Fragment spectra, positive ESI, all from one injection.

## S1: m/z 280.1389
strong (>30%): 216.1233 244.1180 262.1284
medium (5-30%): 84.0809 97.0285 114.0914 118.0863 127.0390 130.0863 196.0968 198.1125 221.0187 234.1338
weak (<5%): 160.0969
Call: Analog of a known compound (CC(C)CC(NC(C=O)C(O)C(O)C(O)CO)C(=O)O); mass difference -14.0157, -CH2. (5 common, 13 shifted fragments) Formula C11H21NO7, [M+H]+. Probably one CH2 fewer (demethylated form or lower homolog); the site is not known. The scaffold is a hypothesis. Retention time: 0.5 min.
Assigned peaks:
97.0285: C5H5O2+ (loss of C6H17NO5)
114.0914: C6H12NO+ (loss of C5H10O6)
118.0863: C5H12NO2+ (loss of C6H10O5)
127.0390: C6H7O3+ (loss of C5H15NO4)
160.0969: C7H14NO3+ (loss of C4H8O4)
196.0968: C10H14NO3+ (loss of CH8O4)
198.1125: C10H16NO3+ (loss of CH6O4)
216.1233: C10H18NO4+ (loss of CH2O2 + H2O)
234.1338: C10H20NO5+ (loss of CH2O2)
244.1180: C11H18NO5+ (loss of 2 H2O)
262.1284: C11H20NO6+ (loss of H2O)

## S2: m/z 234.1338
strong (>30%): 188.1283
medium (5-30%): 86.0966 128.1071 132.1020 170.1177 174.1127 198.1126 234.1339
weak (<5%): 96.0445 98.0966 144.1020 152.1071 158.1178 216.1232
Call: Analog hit: a known compound | CC(C)CC(NCC(O)C(O)CO)C(=O)O | [M+H]+ | delta -2.0157 | -H2. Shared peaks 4, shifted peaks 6. Ion C10H20NO5+, neutral C10H19NO5. The scaffold is a hypothesis. Retention time: 0.5 min.
Assigned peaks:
86.0966: C5H12N+ (loss of C5H8O5)
98.0966: C6H12N+ (loss of C4H8O5)
132.1020: C6H14NO2+ (loss of C4H6O3)
144.1020: C7H14NO2+ (loss of C3H6O3)
152.1071: C9H14NO+ (loss of CH6O4)
170.1177: C9H16NO2+ (loss of CH2O2 + H2O)
188.1283: C9H18NO3+ (loss of CH2O2)
198.1126: C10H16NO3+ (loss of 2 H2O)
216.1232: C10H18NO4+ (loss of H2O)
234.1339: precursor

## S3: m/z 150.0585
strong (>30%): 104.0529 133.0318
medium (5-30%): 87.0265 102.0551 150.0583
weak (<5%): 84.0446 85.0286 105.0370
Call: Composition C5H12NO2S+; not identified further. Class: Carboxylic acids and derivatives. Confidence 1.00. Retention time: 0.6 min.
Assigned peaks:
87.0265: C4H7S+ (loss of CH5NO2)
102.0551: C4H8NO2+ (loss of CH4S)
104.0529: C4H10NS+ (loss of CH2O2)
133.0318: C5H9O2S+ (loss of NH3)
150.0583: precursor

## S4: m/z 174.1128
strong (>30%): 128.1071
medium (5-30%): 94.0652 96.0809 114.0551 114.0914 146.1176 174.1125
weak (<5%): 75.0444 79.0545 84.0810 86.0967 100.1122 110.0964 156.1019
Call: Composition C8H16NO3+; not identified further. Class: Carboxylic acids and derivatives. Confidence 1.00. Retention time: 0.6 min.
Assigned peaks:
94.0652: C6H8N+ (loss of C2H8O3)
96.0809: C6H10N+ (loss of C2H6O3)
114.0551: C5H8NO2+ (loss of C3H8O)
114.0914: C6H12NO+ (loss of C2H4O2)
128.1071: C7H14NO+ (loss of CH2O2)
146.1176: C7H16NO2+ (loss of CO)
174.1125: precursor

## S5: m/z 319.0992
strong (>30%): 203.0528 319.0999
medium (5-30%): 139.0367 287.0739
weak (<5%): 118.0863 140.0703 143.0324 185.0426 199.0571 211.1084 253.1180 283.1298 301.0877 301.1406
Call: C11H20NaO9+; most likely C11H20O9 as [M+Na]+. No structure assigned. Confidence 0.96. Retention time: 0.6 min.
Assigned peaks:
139.0367: C5H8NaO3+ (loss of C6H12O6)
203.0528: C6H12NaO6+ (loss of C5H8O3)
287.0739: C10H16NaO8+ (loss of CH4O)
319.0999: precursor

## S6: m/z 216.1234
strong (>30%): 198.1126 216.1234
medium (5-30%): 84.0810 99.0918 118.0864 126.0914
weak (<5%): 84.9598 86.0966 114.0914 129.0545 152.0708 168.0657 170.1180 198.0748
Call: Composition C10H18NO4+; not identified further. May be an in-source fragment. Confidence 1.00. Retention time: 0.6 min.
Assigned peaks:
84.0810: C5H10N+ (loss of C5H8O4)
86.0966: C5H12N+ (loss of C5H6O4)
114.0914: C6H12NO+ (loss of C4H6O3)
118.0864: C5H12NO2+ (loss of C5H6O2)
126.0914: C7H12NO+ (loss of C3H6O3)
129.0545: C6H9O3+ (loss of C4H9NO)
152.0708: C8H10NO2+ (loss of C2H8O2)
168.0657: C8H10NO3+ (loss of C2H8O)
170.1180: C9H16NO2+ (loss of CH2O2)
198.1126: C10H16NO3+ (loss of H2O)
216.1234: precursor

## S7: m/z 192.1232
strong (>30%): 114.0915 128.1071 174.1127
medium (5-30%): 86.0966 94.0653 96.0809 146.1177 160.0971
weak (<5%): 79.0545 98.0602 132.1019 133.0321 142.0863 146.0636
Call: C8H18NO4+; most likely C8H17NO4 as [M+H]+. No structure assigned. Class: Carboxylic acids and derivatives. Confidence 0.99. Retention time: 0.6 min.
Possible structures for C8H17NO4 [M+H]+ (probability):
13% CC(C)C(NC(C)C(O)O)C(=O)O
87% something else
Assigned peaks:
86.0966: C5H12N+ (loss of C3H6O4)
94.0653: C6H8N+ (loss of C2H10O4)
96.0809: C6H10N+ (loss of C2H8O4)
114.0915: C6H12NO+ (loss of C2H6O3)
128.1071: C7H14NO+ (loss of CH2O2 + H2O)
146.1177: C7H16NO2+ (loss of CH2O2)
160.0971: C7H14NO3+ (loss of CH4O)
174.1127: C8H16NO3+ (loss of H2O)

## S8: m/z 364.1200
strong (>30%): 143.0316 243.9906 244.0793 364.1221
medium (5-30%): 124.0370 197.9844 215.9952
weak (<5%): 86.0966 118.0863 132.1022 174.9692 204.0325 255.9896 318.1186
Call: C12H23NNaO10+; most likely C12H23NO10 as [M+Na]+. No structure assigned. Confidence 0.94. Retention time: 0.6 min.
Assigned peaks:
124.0370: C4H7NNaO2+
143.0316: C4H8NaO4+
244.0793: C8H15NNaO6+ (loss of C4H8O4)
364.1221: precursor

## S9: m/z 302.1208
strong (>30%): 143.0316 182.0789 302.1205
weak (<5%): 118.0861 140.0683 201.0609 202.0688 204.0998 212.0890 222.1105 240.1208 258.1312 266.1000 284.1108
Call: C11H21NNaO7+; most likely C11H21NO7 as [M+Na]+. No structure assigned. Confidence 0.99. Retention time: 0.6 min.
Possible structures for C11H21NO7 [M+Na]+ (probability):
13% CC(C)C(NC(C=O)C(O)C(O)C(O)CO)C(=O)O
5% N-(1-deoxy-fructopyranos-1-yl)-valine betaine, CC(C)C(NCC1(O)OCC(O)C(O)C1O)C(=O)O
82% something else
Assigned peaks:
140.0683: C5H11NNaO2+ (loss of C6H10O5)
143.0316: C4H8NaO4+ (loss of C7H13NO3)
182.0789: C7H13NNaO3+ (loss of C4H8O4)
222.1105: C10H17NNaO3+ (loss of CH4O4)
284.1108: C11H19NNaO6+ (loss of H2O)
302.1205: precursor

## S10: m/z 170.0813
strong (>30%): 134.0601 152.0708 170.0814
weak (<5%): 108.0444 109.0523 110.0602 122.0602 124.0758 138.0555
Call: Composition C8H12NO3+; not identified further. Class: Pyridines and derivatives. Confidence 1.00. Retention time: 0.6 min.
Assigned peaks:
134.0601: C8H8NO+ (loss of 2 H2O)
152.0708: C8H10NO2+ (loss of H2O)
170.0814: precursor

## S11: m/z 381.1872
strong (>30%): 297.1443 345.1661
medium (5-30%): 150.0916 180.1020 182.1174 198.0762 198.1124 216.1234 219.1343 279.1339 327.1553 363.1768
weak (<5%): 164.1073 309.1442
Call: C15H29N2O9+; most likely C15H28N2O9 as [M+H]+. No structure assigned. Class: Carboxylic acids and derivatives. Confidence 0.96. Retention time: 0.7 min.
Assigned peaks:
150.0916: C9H12NO+
164.1073: C10H14NO+
180.1020: C10H14NO2+
182.1174: C10H16NO2+ (loss of C5H13NO7)
198.0762: C9H12NO4+ (loss of C6H17NO5)
198.1124: C10H16NO3+ (loss of C5H13NO6)
216.1234: C10H18NO4+ (loss of C5H11NO5)
219.1343: C9H19N2O4+ (loss of C6H10O5)
279.1339: C14H19N2O4+ (loss of CH10O5)
297.1443: C14H21N2O5+ (loss of CH8O4)
309.1442: C15H21N2O5+ (loss of H8O4)
327.1553: C15H23N2O6+ (loss of 3 H2O)
345.1661: C15H25N2O7+ (loss of 2 H2O)
363.1768: C15H27N2O8+ (loss of H2O)

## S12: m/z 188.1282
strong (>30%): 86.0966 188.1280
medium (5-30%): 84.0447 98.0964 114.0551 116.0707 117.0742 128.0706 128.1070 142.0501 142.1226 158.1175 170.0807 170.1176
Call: Composition C9H18NO3+; not identified further. May be an in-source fragment. Confidence 0.92. Retention time: 0.7 min.
Assigned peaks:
84.0447: C4H6NO+ (loss of C5H12O2)
86.0966: C5H12N+ (loss of C4H6O3)
98.0964: C6H12N+ (loss of C3H6O3)
114.0551: C5H8NO2+ (loss of C4H10O)
116.0707: C5H10NO2+ (loss of C4H8O)
128.0706: C6H10NO2+ (loss of C3H8O)
128.1070: C7H14NO+ (loss of C2H4O2)
142.1226: C8H16NO+ (loss of CH2O2)
158.1175: C8H16NO2+ (loss of CH2O)
170.1176: C9H16NO2+ (loss of H2O)
188.1280: precursor

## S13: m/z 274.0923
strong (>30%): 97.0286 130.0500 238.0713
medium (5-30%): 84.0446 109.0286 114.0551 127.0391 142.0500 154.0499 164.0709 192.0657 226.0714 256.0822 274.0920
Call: Composition C11H16NO7+; not identified further. Class: Carboxylic acids and derivatives. Confidence 0.99. Retention time: 0.7 min.
Assigned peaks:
84.0446: C4H6NO+ (loss of C7H10O6)
97.0286: C5H5O2+ (loss of C6H11NO5)
109.0286: C6H5O2+ (loss of C5H11NO5)
114.0551: C5H8NO2+ (loss of C6H8O5)
127.0391: C6H7O3+ (loss of C5H9NO4)
130.0500: C5H8NO3+ (loss of C6H8O4)
142.0500: C6H8NO3+ (loss of C5H8O4)
154.0499: C7H8NO3+ (loss of C4H8O4)
164.0709: C9H10NO2+ (loss of C2H6O5)
192.0657: C10H10NO3+ (loss of CH6O4)
226.0714: C10H12NO5+ (loss of CH4O2)
238.0713: C11H12NO5+ (loss of 2 H2O)
256.0822: C11H14NO6+ (loss of H2O)
274.0920: precursor

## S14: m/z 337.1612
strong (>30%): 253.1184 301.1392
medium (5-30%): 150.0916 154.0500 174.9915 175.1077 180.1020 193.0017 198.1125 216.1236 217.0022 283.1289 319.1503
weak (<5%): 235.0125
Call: C13H25N2O8+; most likely C13H24N2O8 as [M+H]+. No structure assigned. Class: Carboxylic acids and derivatives. Confidence 0.99. Retention time: 0.7 min.
Assigned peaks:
150.0916: C9H12NO+ (loss of C4H13NO7)
154.0500: C7H8NO3+ (loss of C6H17NO5)
175.1077: C7H15N2O3+ (loss of C6H10O5)
180.1020: C10H14NO2+ (loss of C3H11NO6)
198.1125: C10H16NO3+ (loss of C3H9NO5)
216.1236: C10H18NO4+ (loss of C3H7NO4)
253.1184: C12H17N2O4+ (loss of CH8O4)
283.1289: C13H19N2O5+ (loss of 3 H2O)
301.1392: C13H21N2O6+ (loss of 2 H2O)
319.1503: C13H23N2O7+ (loss of H2O)

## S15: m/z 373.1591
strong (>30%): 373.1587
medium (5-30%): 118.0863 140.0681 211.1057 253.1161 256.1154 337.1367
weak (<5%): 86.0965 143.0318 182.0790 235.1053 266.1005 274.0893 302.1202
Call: C14H26N2NaO8+; most likely C14H26N2O8 as [M+Na]+. No structure assigned. Confidence 0.91. Retention time: 0.7 min.
Assigned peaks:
86.0965: C5H12N+
118.0863: C5H12NO2+
140.0681: C5H11NNaO2+
143.0318: C4H8NaO4+
182.0790: C7H13NNaO3+ (loss of C7H13NO5)
211.1057: C8H16N2NaO3+ (loss of C6H10O5)
235.1053: C10H16N2NaO3+ (loss of C4H10O5)
253.1161: C10H18N2NaO4+ (loss of C4H8O4)
256.1154: C10H19NNaO5+ (loss of C4H7NO3)
266.1005: C11H17NNaO5+ (loss of C3H9NO3)
274.0893: C9H17NNaO7+ (loss of C5H9NO)
302.1202: C11H21NNaO7+ (loss of C3H5NO)
373.1587: precursor

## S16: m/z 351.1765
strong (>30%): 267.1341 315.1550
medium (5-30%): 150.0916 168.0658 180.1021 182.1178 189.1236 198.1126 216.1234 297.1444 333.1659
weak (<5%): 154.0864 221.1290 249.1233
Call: C14H27N2O8+; most likely C14H26N2O8 as [M+H]+. No structure assigned. Confidence 0.97. Retention time: 0.7 min.
Assigned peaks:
150.0916: C9H12NO+
168.0658: C8H10NO3+ (loss of C6H17NO5)
180.1021: C10H14NO2+ (loss of C4H13NO6)
182.1178: C10H16NO2+ (loss of C4H11NO6)
189.1236: C8H17N2O3+ (loss of C6H10O5)
198.1126: C10H16NO3+ (loss of C4H11NO5)
216.1234: C10H18NO4+ (loss of C4H9NO4)
249.1233: C13H17N2O3+ (loss of CH10O5)
267.1341: C13H19N2O4+ (loss of CH8O4)
297.1444: C14H21N2O5+ (loss of 3 H2O)
315.1550: C14H23N2O6+ (loss of 2 H2O)
333.1659: C14H25N2O7+ (loss of H2O)

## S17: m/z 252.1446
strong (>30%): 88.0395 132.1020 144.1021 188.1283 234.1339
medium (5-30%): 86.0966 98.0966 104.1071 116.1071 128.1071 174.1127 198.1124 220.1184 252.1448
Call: C10H22NO6+; most likely C10H21NO6 as [M+H]+. No structure assigned. Class: Carboxylic acids and derivatives. Confidence 0.99. Retention time: 0.7 min.
Assigned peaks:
86.0966: C5H12N+ (loss of C5H10O6)
88.0395: C3H6NO2+ (loss of C7H16O4)
98.0966: C6H12N+ (loss of C4H10O6)
104.1071: C5H14NO+ (loss of C5H8O5)
116.1071: C6H14NO+ (loss of C4H8O5)
128.1071: C7H14NO+ (loss of C3H8O5)
132.1020: C6H14NO2+ (loss of C4H8O4)
144.1021: C7H14NO2+ (loss of C3H8O4)
174.1127: C8H16NO3+ (loss of C2H6O3)
188.1283: C9H18NO3+ (loss of CH2O2 + H2O)
198.1124: C10H16NO3+ (loss of 3 H2O)
220.1184: C9H18NO5+ (loss of CH4O)
234.1339: C10H20NO5+ (loss of H2O)
252.1448: precursor

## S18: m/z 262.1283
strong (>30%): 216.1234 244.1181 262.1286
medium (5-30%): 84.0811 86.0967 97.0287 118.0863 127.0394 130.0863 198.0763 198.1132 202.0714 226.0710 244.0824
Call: Composition C11H20NO6+; not identified further. Class: Carboxylic acids and derivatives. Confidence 1.00. Retention time: 0.7 min.
Assigned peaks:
84.0811: C5H10N+ (loss of C6H10O6)
86.0967: C5H12N+ (loss of C6H8O6)
97.0287: C5H5O2+ (loss of C6H15NO4)
118.0863: C5H12NO2+ (loss of C6H8O4)
127.0394: C6H7O3+ (loss of C5H13NO3)
130.0863: C6H12NO2+ (loss of C5H8O4)
198.0763: C9H12NO4+ (loss of C2H8O2)
198.1132: C10H16NO3+ (loss of CH2O2 + H2O)
202.0714: C8H12NO5+ (loss of C3H8O)
216.1234: C10H18NO4+ (loss of CH2O2)
244.1181: C11H18NO5+ (loss of H2O)
262.1286: precursor

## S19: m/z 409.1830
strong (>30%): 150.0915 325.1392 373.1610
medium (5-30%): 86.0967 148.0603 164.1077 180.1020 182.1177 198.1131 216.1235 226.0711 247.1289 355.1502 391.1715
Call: C16H29N2O10+; most likely C16H28N2O10 as [M+H]+. No structure assigned. Class: Carboxylic acids and derivatives. Confidence 0.97. Retention time: 0.7 min.
Possible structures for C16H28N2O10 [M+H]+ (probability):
11% N-(1-deoxyfructos-1-yl)-valyl-glutamate, CC(C)C(NCC1(O)OCC(O)C(O)C1O)C(=O)NC(CCC(=O)O)C(=O)O
3% N-(1-deoxyfructos-1-yl)-isoleucyl-aspartate, CCC(C)C(NCC1(O)OCC(O)C(O)C1O)C(=O)NC(CC(=O)O)C(=O)O
3% CC(C)C(NCC(=O)C(O)C(O)C(O)CO)C(=O)NC(CCC(=O)O)C(=O)O (in silico)
83% something else
Assigned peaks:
86.0967: C5H12N+
148.0603: C5H10NO4+
150.0915: C9H12NO+
164.1077: C10H14NO+
180.1020: C10H14NO2+
182.1177: C10H16NO2+
198.1131: C10H16NO3+
216.1235: C10H18NO4+ (loss of C6H11NO6)
247.1289: C10H19N2O5+ (loss of C6H10O5)
325.1392: C15H21N2O6+ (loss of CH8O4)
355.1502: C16H23N2O7+ (loss of 3 H2O)
373.1610: C16H25N2O8+ (loss of 2 H2O)
391.1715: C16H27N2O9+ (loss of H2O)

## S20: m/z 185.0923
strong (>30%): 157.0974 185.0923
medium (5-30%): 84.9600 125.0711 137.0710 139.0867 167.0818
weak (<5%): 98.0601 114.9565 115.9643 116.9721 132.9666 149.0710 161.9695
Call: Composition C8H13N2O3+; not identified further. Confidence 0.99. Retention time: 0.8 min.
Assigned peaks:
98.0601: C5H8NO+ (loss of C3H5NO2)
125.0711: C6H9N2O+ (loss of C2H4O2)
137.0710: C7H9N2O+ (loss of CH4O2)
139.0867: C7H11N2O+ (loss of CH2O2)
149.0710: C8H9N2O+ (loss of 2 H2O)
157.0974: C7H13N2O2+ (loss of CO)
167.0818: C8H11N2O2+ (loss of H2O)
185.0923: precursor

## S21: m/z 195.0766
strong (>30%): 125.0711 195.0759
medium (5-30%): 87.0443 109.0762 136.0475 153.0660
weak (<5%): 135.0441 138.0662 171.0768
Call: Composition C9H11N2O3+; not identified further. Confidence 0.98. Retention time: 0.8 min.
Assigned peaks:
87.0443: C4H7O2+ (loss of C5H4N2O)
109.0762: C6H9N2+ (loss of C3H2O3)
125.0711: C6H9N2O+ (loss of C3H2O2)
153.0660: C7H9N2O2+ (loss of C2H2O)
195.0759: precursor

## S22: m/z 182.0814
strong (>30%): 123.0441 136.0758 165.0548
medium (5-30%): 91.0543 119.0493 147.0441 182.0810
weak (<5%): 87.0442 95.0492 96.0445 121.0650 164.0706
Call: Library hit: Tyrosine; C9H11NO3; [M+H]+; NC(Cc1ccc(O)cc1)C(=O)O. Isomers are not excluded. Compound class: Organic acids and derivatives / Carboxylic acids and derivatives. Retention time: 0.8 min.
Assigned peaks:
91.0543: C7H7+ (loss of C2H5NO3)
95.0492: C6H7O+ (loss of C3H5NO2)
119.0493: C8H7O+ (loss of CH5NO2)
121.0650: C8H9O+ (loss of CH3NO2)
123.0441: C7H7O2+ (loss of C2H5NO)
136.0758: C8H10NO+ (loss of CH2O2)
147.0441: C9H7O2+ (loss of H2O + NH3)
165.0548: C9H9O3+ (loss of NH3)
182.0810: precursor

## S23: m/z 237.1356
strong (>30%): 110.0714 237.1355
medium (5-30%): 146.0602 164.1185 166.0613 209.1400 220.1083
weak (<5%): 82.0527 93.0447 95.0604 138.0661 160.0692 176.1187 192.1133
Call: Composition C11H17N4O2+; not identified further. Class: Carboxylic acids and derivatives. Confidence 1.00. Retention time: 0.8 min.
Assigned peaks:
110.0714: C5H8N3+ (loss of C6H9NO2)
138.0661: C6H8N3O+ (loss of C5H9NO)
146.0602: C9H8NO+ (loss of C2H9N3O)
164.1185: C9H14N3+ (loss of C2H3NO2)
166.0613: C7H8N3O2+ (loss of C4H9N)
192.1133: C10H14N3O+ (loss of CH3NO)
209.1400: C10H17N4O+ (loss of CO)
220.1083: C11H14N3O2+ (loss of NH3)
237.1355: precursor

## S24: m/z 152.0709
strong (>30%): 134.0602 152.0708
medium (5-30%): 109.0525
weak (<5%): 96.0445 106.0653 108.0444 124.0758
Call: C8H10NO2+; most likely C8H9NO2 as [M+H]+. No structure assigned. Confidence 0.80. Retention time: 0.9 min.
Assigned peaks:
134.0602: C8H8NO+ (loss of H2O)
152.0708: precursor

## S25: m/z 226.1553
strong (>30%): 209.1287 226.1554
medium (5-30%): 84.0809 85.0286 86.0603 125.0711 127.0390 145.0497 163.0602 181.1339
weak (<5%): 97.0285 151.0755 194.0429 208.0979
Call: Tentative composition C11H20N3O2+. Class: Carboxylic acids and derivatives. Confidence 0.81. Retention time: 0.9 min.
Possible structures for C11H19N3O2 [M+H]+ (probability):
24% NCCCCC1NC(=O)C2CCCN2C1=O
76% something else
Assigned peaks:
84.0809: C5H10N+ (loss of C6H10N2O2)
85.0286: C4H5O2+ (loss of C7H15N3)
86.0603: C4H8NO+ (loss of C7H12N2O)
125.0711: C6H9N2O+ (loss of C5H11NO)
151.0755: C9H11O2+ (loss of C2H9N3)
181.1339: C10H17N2O+ (loss of CH3NO)
209.1287: C11H17N2O2+ (loss of NH3)
226.1554: precursor

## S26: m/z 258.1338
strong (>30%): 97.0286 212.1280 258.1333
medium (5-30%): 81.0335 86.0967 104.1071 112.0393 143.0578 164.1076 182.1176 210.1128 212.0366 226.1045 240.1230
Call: Composition C12H20NO5+; not identified further. Class: Carboxylic acids and derivatives. Confidence 0.99. Retention time: 0.9 min.
Assigned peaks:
81.0335: C5H5O+ (loss of C7H15NO4)
86.0967: C5H12N+ (loss of C7H8O5)
97.0286: C5H5O2+ (loss of C7H15NO3)
104.1071: C5H14NO+ (loss of C7H6O4)
112.0393: C5H6NO2+ (loss of C7H14O3)
164.1076: C10H14NO+ (loss of C2H6O4)
182.1176: C10H16NO2+ (loss of C2H4O3)
210.1128: C11H16NO3+ (loss of CH4O2)
212.1280: C11H18NO3+ (loss of CH2O2)
240.1230: C12H18NO4+ (loss of H2O)
258.1333: precursor

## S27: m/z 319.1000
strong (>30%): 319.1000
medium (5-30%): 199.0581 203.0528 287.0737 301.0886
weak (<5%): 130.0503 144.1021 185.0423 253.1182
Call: C11H20NaO9+; most likely C11H20O9 as [M+Na]+. No structure assigned. Confidence 0.97. Retention time: 0.9 min.
Assigned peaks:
185.0423: C6H10NaO5+ (loss of C5H10O4)
199.0581: C7H12NaO5+ (loss of C4H8O4)
203.0528: C6H12NaO6+ (loss of C5H8O3)
287.0737: C10H16NaO8+ (loss of CH4O)
301.0886: C11H18NaO8+ (loss of H2O)
319.1000: precursor

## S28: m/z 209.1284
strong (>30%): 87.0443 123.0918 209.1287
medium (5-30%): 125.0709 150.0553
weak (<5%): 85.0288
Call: Composition C11H17N2O2+; not identified further. Confidence 0.98. Retention time: 1.0 min.
Assigned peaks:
87.0443: C4H7O2+ (loss of C7H10N2)
123.0918: C7H11N2+ (loss of C4H6O2)
125.0709: C6H9N2O+ (loss of C5H8O)
150.0553: C8H8NO2+ (loss of C3H9N)
209.1287: precursor

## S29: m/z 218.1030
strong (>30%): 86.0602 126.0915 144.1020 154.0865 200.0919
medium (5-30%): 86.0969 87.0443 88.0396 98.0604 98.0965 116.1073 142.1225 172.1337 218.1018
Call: C9H16NO5+; most likely C9H15NO5 as [M+H]+. No structure assigned. Class: Carboxylic acids and derivatives. Confidence 0.98. Retention time: 1.2 min.
Possible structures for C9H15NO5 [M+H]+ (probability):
10% 5-(3-carboxypropylamino)-5-oxopentanoic acid, O=C(O)CCCNC(=O)CCCC(=O)O (in silico)
90% something else
Assigned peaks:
86.0602: C4H8NO+ (loss of C5H8O4)
86.0969: C5H12N+ (loss of C4H4O5)
87.0443: C4H7O2+ (loss of C5H9NO3)
88.0396: C3H6NO2+ (loss of C6H10O3)
98.0604: C5H8NO+ (loss of C4H8O4)
98.0965: C6H12N+ (loss of C3H4O5)
116.1073: C6H14NO+ (loss of C3H2O4)
126.0915: C7H12NO+ (loss of C2H4O4)
144.1020: C7H14NO2+ (loss of C2H2O3)
154.0865: C8H12NO2+ (loss of CH2O2 + H2O)
200.0919: C9H14NO4+ (loss of H2O)
218.1018: precursor

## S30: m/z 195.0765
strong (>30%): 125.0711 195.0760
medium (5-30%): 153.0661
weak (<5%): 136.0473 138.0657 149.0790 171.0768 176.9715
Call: Composition C9H11N2O3+; not identified further. Confidence 0.98. Retention time: 1.2 min.
Assigned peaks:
125.0711: C6H9N2O+ (loss of C3H2O2)
153.0661: C7H9N2O2+ (loss of C2H2O)
195.0760: precursor

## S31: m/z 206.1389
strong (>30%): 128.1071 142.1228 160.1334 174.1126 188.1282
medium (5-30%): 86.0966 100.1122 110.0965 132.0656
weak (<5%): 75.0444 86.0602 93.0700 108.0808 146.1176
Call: C9H20NO4+; most likely C9H19NO4 as [M+H]+. No structure assigned. Class: Carboxylic acids and derivatives. Confidence 0.99. Retention time: 1.3 min.
Possible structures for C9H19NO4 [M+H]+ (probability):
24% CC(C)CC(NC(C)C(O)O)C(=O)O
76% something else
Assigned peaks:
86.0966: C5H12N+ (loss of C4H8O4)
100.1122: C6H14N+ (loss of C3H6O4)
110.0965: C7H12N+ (loss of C2H8O4)
128.1071: C7H14NO+ (loss of C2H6O3)
132.0656: C5H10NO3+ (loss of C4H10O)
142.1228: C8H16NO+ (loss of CH2O2 + H2O)
160.1334: C8H18NO2+ (loss of CH2O2)
174.1126: C8H16NO3+ (loss of CH4O)
188.1282: C9H18NO3+ (loss of H2O)

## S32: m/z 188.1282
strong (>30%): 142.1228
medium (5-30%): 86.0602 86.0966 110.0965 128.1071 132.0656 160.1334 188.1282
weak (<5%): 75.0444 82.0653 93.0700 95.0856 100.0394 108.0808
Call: Composition C9H18NO3+; not identified further. Class: Carboxylic acids and derivatives. Confidence 0.99. Retention time: 1.3 min.
Assigned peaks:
86.0602: C4H8NO+ (loss of C5H10O2)
86.0966: C5H12N+ (loss of C4H6O3)
110.0965: C7H12N+ (loss of C2H6O3)
128.1071: C7H14NO+ (loss of C2H4O2)
132.0656: C5H10NO3+ (loss of C4H8)
142.1228: C8H16NO+ (loss of CH2O2)
160.1334: C8H18NO2+ (loss of CO)
188.1282: precursor

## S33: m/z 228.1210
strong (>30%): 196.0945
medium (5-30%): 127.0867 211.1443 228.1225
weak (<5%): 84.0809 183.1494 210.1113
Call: C9H19NNaO4+; most likely C9H19NO4 as [M+Na]+. No structure assigned. Class: Carboxylic acids and derivatives. This ion alone may not settle the call. Confidence 0.92. Retention time: 1.4 min.
Assigned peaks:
196.0945: C8H15NNaO3+ (loss of CH4O)
228.1225: precursor

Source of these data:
MS platform: Q-Exactive
Preparation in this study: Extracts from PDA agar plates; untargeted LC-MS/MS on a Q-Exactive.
Medium: PDA agar
Run type: medium control
Data set: Fusarium - Serratia Interaction
